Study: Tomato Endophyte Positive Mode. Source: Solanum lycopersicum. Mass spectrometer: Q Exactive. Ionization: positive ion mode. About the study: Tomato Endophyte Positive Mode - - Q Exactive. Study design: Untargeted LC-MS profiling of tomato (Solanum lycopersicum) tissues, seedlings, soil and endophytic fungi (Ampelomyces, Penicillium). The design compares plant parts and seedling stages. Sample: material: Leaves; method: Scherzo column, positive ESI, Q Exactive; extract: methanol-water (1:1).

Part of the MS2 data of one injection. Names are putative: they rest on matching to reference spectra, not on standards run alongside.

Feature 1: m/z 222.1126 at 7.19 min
91.054 383 C7H7+ (loss of C5H9NO3)
107.049 70 C7H7O+ (loss of C5H9NO2)
118.041 112 C8H6O+•
119.049 749 C8H7O+ (loss of C4H9NO2)
135.044 389 C8H7O2+ (loss of C4H9NO)
162.055 115 C9H8NO2+ (loss of C3H8O)
163.039 191 C9H7O3+ (loss of C3H9N)
178.123 554 C11H16NO+ (loss of CO2)
188.925 24
222.113 999 C12H16NO3+ precursor
Ion formula C12H16NO3+; adduct and structure open.

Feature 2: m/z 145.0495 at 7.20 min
71.049 256 C4H7O+ (loss of C2H2O3)
81.034 99 C5H5O+ (loss of CH2O2 + H2O)
83.013 31
85.029 97 C4H5O2+ (loss of C2H4O2)
99.044 999 C5H7O2+ (loss of CH2O2)
100.076 29
121.966 246
122.019 159
127.039 224 C6H7O3+ (loss of H2O)
145.050 155 C6H9O4+ precursor
Ion formula C6H9O4+; adduct and structure open.

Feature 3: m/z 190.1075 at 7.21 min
84.081 593 C5H10N+ (loss of C3H6O4)
85.065 993 C5H9O+ (loss of C3H7NO3)
91.054 72 C7H7+ (loss of CH9NO4)
102.091 827 C5H12NO+ (loss of C3H4O3)
144.102 999 C7H14NO2+ (loss of CH2O2)
148.097 295 C6H14NO3+ (loss of C2H2O)
166.946 97
172.097 81 C8H14NO3+ (loss of H2O)
184.956 261
190.107 237 C8H16NO4+ precursor
Ion formula C8H16NO4+; adduct and structure open.

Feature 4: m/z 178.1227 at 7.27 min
91.054 377 C7H7+ (loss of C4H9NO)
119.049 759 C8H7O+ (loss of C3H9N)
134.096 26
150.055 17
172.954 30
178.123 999 C11H16NO+ precursor
Ion formula C11H16NO+; adduct and structure open.
Chance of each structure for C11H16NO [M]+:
- [(E)-2-(4-hydroxyphenyl)ethenyl]-trimethylazanium, C[N+](C)(C)C=Cc1ccc(O)cc1: 0.12
- trimethyl(phenacyl)azanium, C[N+](C)(C)CC(=O)c1ccccc1: 0.10
- trimethyl-(4-methylbenzoyl)azanium, Cc1ccc(C(=O)[N+](C)(C)C)cc1: 0.06
- (2-formylphenyl)methyl-trimethylazanium, C[N+](C)(C)Cc1ccccc1C=O: 0.05
- something else: 0.67

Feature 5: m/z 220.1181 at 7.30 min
85.065 96 C5H9O+ (loss of C4H9NO4)
90.055 999 C3H8NO2+ (loss of C6H10O3)
98.024 98 C4H4NO2+ (loss of C5H14O3)
103.075 81 C5H11O2+ from *C(O)C(C)(C)CO
116.034 175 C4H6NO3+ from *C(=O)NCCC(=O)O
124.076 187 C7H10NO+ (loss of C2H8O4)
142.086 80 C7H12NO2+ (loss of C2H6O3)
184.097 224 C9H14NO3+ (loss of 2 H2O)
202.107 326 C9H16NO4+ (loss of H2O)
220.118 312 C9H18NO5+ precursor
Level 2: pantothenic acid | C9H17NO5 | [M+H]+ | CC(C)(CO)C(O)C(=O)NCCC(=O)O. (Organooxygen compounds)

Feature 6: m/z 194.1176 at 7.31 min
107.049 112 C7H7O+ (loss of C4H9NO)
135.044 981 C8H7O2+ (loss of C3H9N)
188.924 25
194.118 999 C11H16NO2+ precursor
Ion formula C11H16NO2+; adduct and structure open.

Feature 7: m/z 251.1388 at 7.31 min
72.081 203 C4H10N+ from *CCCCN
89.107 160 C4H13N2+ from *NCCCCN
117.033 27 C8H5O+ (loss of C5H14N2O2)
135.044 92 C8H7O2+ from *C=Cc1ccc(O)c(O)c1
145.028 107
163.039 999 C9H7O3+ caffeoyl acylium
234.112 149 C13H16NO3+ (loss of NH3)
251.139 173 C13H19N2O3+ precursor
Level 2: Caffeoyl putrescin | C13H18N2O3 | [M+H]+ | NCCCCNC(=O)C=Cc1ccc(O)c(O)c1. (Phenylpropanoids and polyketides > Cinnamic acids and derivatives)

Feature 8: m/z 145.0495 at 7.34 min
71.049 265 C4H7O+ (loss of C2H2O3)
81.034 100 C5H5O+ (loss of CH2O2 + H2O)
85.029 114 C4H5O2+ (loss of C2H4O2)
97.008 51
99.044 999 C5H7O2+ (loss of CH2O2)
100.076 32
121.966 369
122.019 279
127.039 219 C6H7O3+ (loss of H2O)
145.050 148 C6H9O4+ precursor
Ion formula C6H9O4+; adduct and structure open.

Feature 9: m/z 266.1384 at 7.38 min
150.055 366 C8H8NO2+ (loss of C6H12O2)
152.057 73
164.070 67 C9H10NO2+ (loss of C5H10O2)
168.066 418 C8H10NO3+ (loss of C6H10O)
193.073 88 C10H11NO3+•
201.078 72 C12H11NO2+•
220.133 76 C13H18NO2+ (loss of CH2O2)
230.118 67 C14H16NO2+ (loss of 2 H2O)
248.128 180 C14H18NO3+ (loss of H2O)
266.139 999 C14H20NO4+ precursor
Ion formula probably C14H20NO4+. Another ion of the same compound would help confirm this.

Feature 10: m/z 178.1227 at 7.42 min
91.054 271 C7H7+ (loss of C4H9NO)
118.065 11
119.049 542 C8H7O+ (loss of C3H9N)
119.072 14
134.096 131 C9H12N+ (loss of C2H4O)
150.055 33
172.954 35
178.123 999 C11H16NO+ precursor
Ion formula C11H16NO+; adduct and structure open.

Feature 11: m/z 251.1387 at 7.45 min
72.081 316 C4H10N+ from *CCCCN
84.081 56
86.096 36
89.107 169 C4H13N2+ from *NCCCCN
135.044 84 C8H7O2+ from *C=Cc1ccc(O)c(O)c1
145.028 96
158.118 29
163.039 999 C9H7O3+ caffeoyl acylium
234.112 147 C13H16NO3+ (loss of NH3)
251.139 207 C13H19N2O3+ precursor
Neutral formula C13H18N2O3 ([M+H]+); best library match Caffeoyl putrescin, SMILES NCCCCNC(=O)C=Cc1ccc(O)c(O)c1. Belongs to Phenylpropanoids and polyketides > Cinnamic acids and derivatives.

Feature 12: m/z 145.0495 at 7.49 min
71.049 260 C4H7O+ (loss of C2H2O3)
81.034 100 C5H5O+ (loss of CH2O2 + H2O)
85.028 134 C4H5O2+ (loss of C2H4O2)
97.008 72
97.028 40 C5H5O2+ (loss of CH4O2)
99.044 999 C5H7O2+ (loss of CH2O2)
121.966 476
122.019 413
127.039 221 C6H7O3+ (loss of H2O)
145.050 146 C6H9O4+ precursor
Ion formula C6H9O4+; adduct and structure open.

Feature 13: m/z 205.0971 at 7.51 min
118.065 255 C8H8N+ (loss of C3H5NO2)
132.081 85 C9H10N+ (loss of C2H3NO2)
142.065 26 C10H8N+ (loss of CH5NO2)
143.073 33
144.081 190 C10H10N+ (loss of CH3NO2)
146.060 999 C9H8NO+ (loss of C2H5NO)
159.092 101 C10H11N2+ (loss of CH2O2)
170.060 72 C11H8NO+ (loss of H2O + NH3)
188.071 916 C11H10NO2+ (loss of NH3)
[M+H]+, C11H12N2O2, NC(Cc1c[nH]c2ccccc12)C(=O)O, Tryptophan [level 2] The spectrum does not separate it from O=C(O)CNCc1c[nH]c2ccccc12.

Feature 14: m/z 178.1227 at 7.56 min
91.054 303 C7H7+ (loss of C4H9NO)
119.049 602 C8H7O+ (loss of C3H9N)
134.096 117 C9H12N+ (loss of C2H4O)
150.055 38
172.954 13
178.122 999 C11H16NO+ precursor
Ion formula C11H16NO+; adduct and structure open.
Chance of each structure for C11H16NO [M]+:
- [(E)-2-(4-hydroxyphenyl)ethenyl]-trimethylazanium, C[N+](C)(C)C=Cc1ccc(O)cc1: 0.12
- trimethyl(phenacyl)azanium, C[N+](C)(C)CC(=O)c1ccccc1: 0.10
- trimethyl-(4-methylbenzoyl)azanium, Cc1ccc(C(=O)[N+](C)(C)C)cc1: 0.06
- (2-formylphenyl)methyl-trimethylazanium, C[N+](C)(C)Cc1ccccc1C=O: 0.05
- something else: 0.67

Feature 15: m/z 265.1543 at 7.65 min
72.081 67 C4H10N+ from *CCCCN
89.107 43 C4H13N2+ from *NCCCCN
117.033 67 C8H5O+ (loss of C6H16N2O2)
145.028 424 C9H5O2+ (loss of C5H16N2O)
149.060 26
177.055 999 C10H9O3+ feruloyl acylium
248.128 83 C14H18NO3+ (loss of NH3)
265.154 153 C14H21N2O3+ precursor
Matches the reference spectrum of Feruloylputrescine. Formula C14H20N2O3, ion [M+H]+, structure COc1cc(C=CC(=O)NCCCCN)ccc1O. (Phenylpropanoids and polyketides > Cinnamic acids and derivatives)

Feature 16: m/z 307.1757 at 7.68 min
72.081 67 C4H10N+
114.103 191 C5H12N3+ from *CCCCN=C(N)N
117.033 54
131.129 66 C5H15N4+ from *NCCCCN=C(N)N
145.028 424 C9H5O2+ (loss of C6H18N4O)
177.055 999 C10H9O3+ feruloyl acylium
247.144 36
248.128 36
290.149 82
307.176 608 C15H23N4O3+ precursor
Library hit: Feruloyl agmatine; C15H22N4O3; [M+H]+; COc1cc(C=CC(=O)NCCCCN=C(N)N)ccc1O.

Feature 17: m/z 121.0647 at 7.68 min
77.039 17
79.054 28 C6H7+ (loss of C2H2O)
91.054 352 C7H7+ (loss of CH2O)
93.070 504 C7H9+ (loss of CO)
95.049 266 C6H7O+ (loss of C2H2)
103.054 444 C8H7+ (loss of H2O)
105.045 32
105.070 25
111.044 12
121.065 999 C8H9O+ precursor
Ion formula C8H9O+; adduct and structure open. May be an in-source fragment.

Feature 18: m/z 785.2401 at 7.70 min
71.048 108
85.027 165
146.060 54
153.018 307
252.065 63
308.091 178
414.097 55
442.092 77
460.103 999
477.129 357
Unassigned.

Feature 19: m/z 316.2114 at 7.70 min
81.070 105 C6H9+
84.081 75 C5H10N+
102.091 999 C5H12NO+
115.039 54 C5H7O3+
123.117 203 C9H15+ (loss of C7H15NO5)
128.107 41 C7H14NO+ (loss of C9H16O4)
316.211 395 C16H30NO5+ precursor
C16H30NO5+; most likely C16H29NO5 as [M+H]+. No structure assigned. Likely class: Fatty Acyls.
Chance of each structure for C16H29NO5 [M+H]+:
- COC(=O)CCC(=O)OCCN1C(C)(C)CC(O)CC1(C)C: 0.11
- CC1(C)CC(OC(=O)CCCC(=O)O)CC(C)(C)N1CCO (in silico): 0.03
- COC(=O)CCC(=O)OC1CC(C)(C)N(CCO)C(C)(C)C1 (in silico): 0.03
- something else: 0.83

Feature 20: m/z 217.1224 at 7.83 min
129.070 270 C10H9+ (loss of C4H8O2)
149.060 375 C9H9O2+ (loss of C5H8)
156.057 196 C11H8O+•
157.065 268 C11H9O+ (loss of C3H8O)
161.060 710 C10H9O2+ (loss of C4H8)
171.117 180 C13H15+ (loss of CH2O2)
175.076 999 C11H11O2+ (loss of C3H6)
190.061 238
199.112 215 C14H15O+ (loss of H2O)
217.121 931 C14H17O2+ precursor
The ion is best explained as C14H17O2+.
